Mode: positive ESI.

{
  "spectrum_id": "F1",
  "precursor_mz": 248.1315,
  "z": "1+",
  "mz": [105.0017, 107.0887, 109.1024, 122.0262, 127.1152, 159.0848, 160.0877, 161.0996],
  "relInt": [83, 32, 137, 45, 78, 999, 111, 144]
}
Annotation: The ion is C11H22NO3S+. Estimated probability 0.97. Retention time: 3.2 min.
Peak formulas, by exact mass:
  m/z 105.0017 C3H5O2S+
  m/z 109.1024 C8H13+
  m/z 159.0848 C8H15OS+
  m/z 161.0996 C8H17OS+

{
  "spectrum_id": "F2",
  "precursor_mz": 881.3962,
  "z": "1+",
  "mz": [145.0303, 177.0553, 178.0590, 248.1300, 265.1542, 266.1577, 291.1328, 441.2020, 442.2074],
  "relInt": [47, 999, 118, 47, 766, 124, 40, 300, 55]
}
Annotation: The ion is C48H57N4O12+. Estimated probability 0.97. Retention time: 3.7 min.
Chance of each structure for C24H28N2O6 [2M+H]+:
  Diferuloyl putrescine, COc1cc(C=CC(=O)NCCCCNC(=O)C=Cc2ccc(O)c(OC)c2)ccc1O: 30%
  something else: 70%
Peak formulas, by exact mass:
  m/z 177.0553 C10H9O3+
  m/z 248.1300 C14H18NO3+
  m/z 265.1542 C14H21N2O3+

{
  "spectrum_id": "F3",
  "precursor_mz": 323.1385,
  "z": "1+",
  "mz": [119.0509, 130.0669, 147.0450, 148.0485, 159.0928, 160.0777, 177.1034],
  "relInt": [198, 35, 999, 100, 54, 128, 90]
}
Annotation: [M+H]+ of N-(p-Coumaroyl) serotonin (C19H18N2O3); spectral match. O=C(C=Cc1ccc(O)cc1)NCCc1c[nH]c2ccc(O)cc12. Retention time: 3.7 min.
Peak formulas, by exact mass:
  m/z 147.0450 C9H7O2+ coumaroyl acylium
  m/z 177.1034 C10H13N2O+

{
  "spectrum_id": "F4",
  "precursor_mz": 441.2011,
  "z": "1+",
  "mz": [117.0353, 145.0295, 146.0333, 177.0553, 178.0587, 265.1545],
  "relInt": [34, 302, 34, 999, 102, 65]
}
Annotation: Diferuloyl putrescine, C24H28N2O6, [M+H]+, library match (level 2). SMILES COc1cc(C=CC(=O)NCCCCNC(=O)C=Cc2ccc(O)c(OC)c2)ccc1O. Retention time: 3.7 min.
Peak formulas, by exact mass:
  m/z 145.0295 C9H5O2+
  m/z 177.0553 C10H9O3+ feruloyl acylium
  m/z 265.1545 C14H21N2O3+

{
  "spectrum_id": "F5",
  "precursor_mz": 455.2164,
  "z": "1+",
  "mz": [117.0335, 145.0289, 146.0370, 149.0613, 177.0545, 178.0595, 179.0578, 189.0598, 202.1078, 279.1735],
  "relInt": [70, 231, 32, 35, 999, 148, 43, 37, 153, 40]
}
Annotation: C25H31N2O6+; most likely C25H30N2O6 as [M+H]+. No structure assigned. Estimated probability 0.93. Retention time: 3.9 min.
Chance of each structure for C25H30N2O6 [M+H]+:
  COc1cc(C=CC(=O)NCCCCCNC(=O)C=Cc2ccc(O)c(OC)c2)ccc1O (in silico): 21%
  something else: 79%
Peak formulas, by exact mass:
  m/z 117.0335 C8H5O+
  m/z 145.0289 C9H5O2+
  m/z 177.0545 C10H9O3+
  m/z 202.1078 C9H16NO4+

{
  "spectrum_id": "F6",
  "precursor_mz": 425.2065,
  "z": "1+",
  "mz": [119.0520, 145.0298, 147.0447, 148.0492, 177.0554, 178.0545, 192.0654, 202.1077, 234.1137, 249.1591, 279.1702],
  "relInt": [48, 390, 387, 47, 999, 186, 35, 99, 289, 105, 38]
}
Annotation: C24H29N2O5+; most likely C24H28N2O5 as [M+H]+. No structure assigned. Estimated probability 0.94. Retention time: 3.9 min.
Chance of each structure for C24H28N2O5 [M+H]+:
  COc1cc(C=CC(=O)NCCCCCNC(=O)C=Cc2ccc(O)cc2)ccc1O (in silico): 22%
  something else: 78%
Peak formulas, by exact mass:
  m/z 145.0298 C9H5O2+
  m/z 147.0447 C9H7O2+
  m/z 177.0554 C10H9O3+
  m/z 202.1077 C9H16NO4+
  m/z 234.1137 C13H16NO3+
  m/z 249.1591 C14H21N2O2+

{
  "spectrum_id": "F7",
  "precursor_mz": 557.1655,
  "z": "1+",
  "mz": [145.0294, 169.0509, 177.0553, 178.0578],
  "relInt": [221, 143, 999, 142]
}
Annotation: The ion is C28H29O12+. Likely class: Cinnamic acids and derivatives. Estimated probability 0.91. Retention time: 4.7 min.
Peak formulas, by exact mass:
  m/z 145.0294 C9H5O2+
  m/z 169.0509 C8H9O4+
  m/z 177.0553 C10H9O3+

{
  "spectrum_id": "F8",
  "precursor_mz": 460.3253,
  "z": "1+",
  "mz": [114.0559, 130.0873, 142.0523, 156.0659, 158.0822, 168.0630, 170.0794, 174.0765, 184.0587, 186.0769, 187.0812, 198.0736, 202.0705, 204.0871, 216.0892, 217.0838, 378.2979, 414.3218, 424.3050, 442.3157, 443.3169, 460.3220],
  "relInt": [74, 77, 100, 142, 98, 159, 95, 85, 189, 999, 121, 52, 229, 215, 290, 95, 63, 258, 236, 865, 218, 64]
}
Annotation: The ion is C24H46NO7+. Estimated probability 0.93. Retention time: 5.9 min.
Peak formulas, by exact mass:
  m/z 114.0559 C5H8NO2+
  m/z 130.0873 C6H12NO2+
  m/z 156.0659 C7H10NO3+
  m/z 158.0822 C7H12NO3+
  m/z 174.0765 C7H12NO4+
  m/z 186.0769 C8H12NO4+
  m/z 202.0705 C8H12NO5+
  m/z 204.0871 C8H14NO5+
  m/z 414.3218 C23H44NO5+
  m/z 424.3050 C24H42NO5+
  m/z 442.3157 C24H44NO6+

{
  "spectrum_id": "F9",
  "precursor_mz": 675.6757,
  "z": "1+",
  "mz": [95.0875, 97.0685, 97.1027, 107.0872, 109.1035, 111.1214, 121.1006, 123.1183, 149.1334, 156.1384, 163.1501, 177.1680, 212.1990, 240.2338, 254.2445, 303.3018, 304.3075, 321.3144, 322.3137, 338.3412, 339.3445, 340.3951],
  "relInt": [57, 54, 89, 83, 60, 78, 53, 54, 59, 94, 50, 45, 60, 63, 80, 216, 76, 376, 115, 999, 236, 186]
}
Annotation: The ion is C44H87N2O2+. Estimated probability 0.99. Retention time: 8.4 min.
Peak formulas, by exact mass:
  m/z 121.1006 C9H13+
  m/z 123.1183 C9H15+
  m/z 149.1334 C11H17+
  m/z 156.1384 C9H18NO+
  m/z 240.2338 C15H30NO+
  m/z 303.3018 C17H39N2O2+
  m/z 321.3144 C22H41O+
  m/z 322.3137 C21H40NO+
  m/z 338.3412 C22H44NO+
  m/z 340.3951 C23H50N+

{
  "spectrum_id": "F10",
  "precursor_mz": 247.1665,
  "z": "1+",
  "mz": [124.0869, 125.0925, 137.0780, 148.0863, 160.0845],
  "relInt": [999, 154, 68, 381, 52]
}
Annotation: The ion is C12H19N6+. Estimated probability 0.92. Retention time: 8.8 min.
Peak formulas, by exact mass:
  m/z 124.0869 C6H10N3+
  m/z 148.0863 C8H10N3+

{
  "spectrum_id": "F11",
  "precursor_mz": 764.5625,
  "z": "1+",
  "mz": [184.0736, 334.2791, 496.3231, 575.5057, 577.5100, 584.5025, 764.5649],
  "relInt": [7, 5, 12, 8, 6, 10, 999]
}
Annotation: ether phosphatidylcholine; PC O-36:6; C44H78NO7P; [M+H]+. Retention time: 9.0 min.
Peak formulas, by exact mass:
  m/z 184.0736 C5H15NO4P+
  m/z 496.3231 C27H47NO5P+
  m/z 575.5057 C37H67O4+
  m/z 764.5649 C44H79NO7P+ precursor

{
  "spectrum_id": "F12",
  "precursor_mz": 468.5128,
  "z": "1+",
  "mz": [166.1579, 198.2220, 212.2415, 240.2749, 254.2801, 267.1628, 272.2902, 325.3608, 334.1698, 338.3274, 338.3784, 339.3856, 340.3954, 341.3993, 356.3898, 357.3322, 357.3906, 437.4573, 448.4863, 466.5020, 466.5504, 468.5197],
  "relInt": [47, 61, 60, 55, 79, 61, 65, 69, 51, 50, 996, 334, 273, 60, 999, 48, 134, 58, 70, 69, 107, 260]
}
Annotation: The ion is C31H66NO+. Estimated probability 0.97. Retention time: 10.4 min.
Peak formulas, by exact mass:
  m/z 198.2220 C13H28N+
  m/z 338.3784 C23H48N+
  m/z 340.3954 C23H50N+
  m/z 356.3898 C23H50NO+
  m/z 468.5197 C31H66NO+ precursor

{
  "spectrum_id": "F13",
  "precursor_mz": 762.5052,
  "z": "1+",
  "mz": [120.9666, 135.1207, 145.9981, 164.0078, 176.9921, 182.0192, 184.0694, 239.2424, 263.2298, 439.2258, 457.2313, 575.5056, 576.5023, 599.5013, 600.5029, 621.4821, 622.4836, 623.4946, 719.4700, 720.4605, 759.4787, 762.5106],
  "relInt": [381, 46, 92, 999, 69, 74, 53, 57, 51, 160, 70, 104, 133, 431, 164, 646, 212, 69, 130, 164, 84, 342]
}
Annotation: The ion is C41H74NNaO8P+. Likely class: Glycerophospholipids. Estimated probability 0.95. Retention time: 12.2 min.
Peak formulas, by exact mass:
  m/z 145.9981 C2H6NNaO3P+
  m/z 164.0078 C6H5NaO4+•
  m/z 176.9921 C3H7NaO5P+
  m/z 182.0192 C2H10NNaO5P+
  m/z 457.2313 C21H39NaO7P+
  m/z 576.5023 C36H66NO4+
  m/z 720.4605 C38H68NNaO8P+
  m/z 762.5106 C41H74NNaO8P+ precursor

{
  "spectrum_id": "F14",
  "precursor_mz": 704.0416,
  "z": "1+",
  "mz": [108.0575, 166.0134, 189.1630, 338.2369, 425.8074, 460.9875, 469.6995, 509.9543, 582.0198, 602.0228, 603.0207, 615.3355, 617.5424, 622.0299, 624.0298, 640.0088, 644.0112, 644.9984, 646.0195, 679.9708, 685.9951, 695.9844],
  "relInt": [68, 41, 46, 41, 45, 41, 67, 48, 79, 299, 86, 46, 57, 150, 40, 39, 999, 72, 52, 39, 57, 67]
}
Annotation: Level 4: C19H21ClF3N3O20 | [M+H]+. Retention time: 12.8 min.
Peak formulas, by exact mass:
  m/z 166.0134 C7H4NO4+
  m/z 644.9984 C18H17ClF3O20+
  m/z 646.0195 C16H19ClF2N3O20+

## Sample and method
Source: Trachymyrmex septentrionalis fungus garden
Mass spectrometer: maXis
This injection: material: fungus garden; extract: dichloromethane:methanol 2:1; method: C18 reversed phase, ESI positive, maXis Q-TOF
Title: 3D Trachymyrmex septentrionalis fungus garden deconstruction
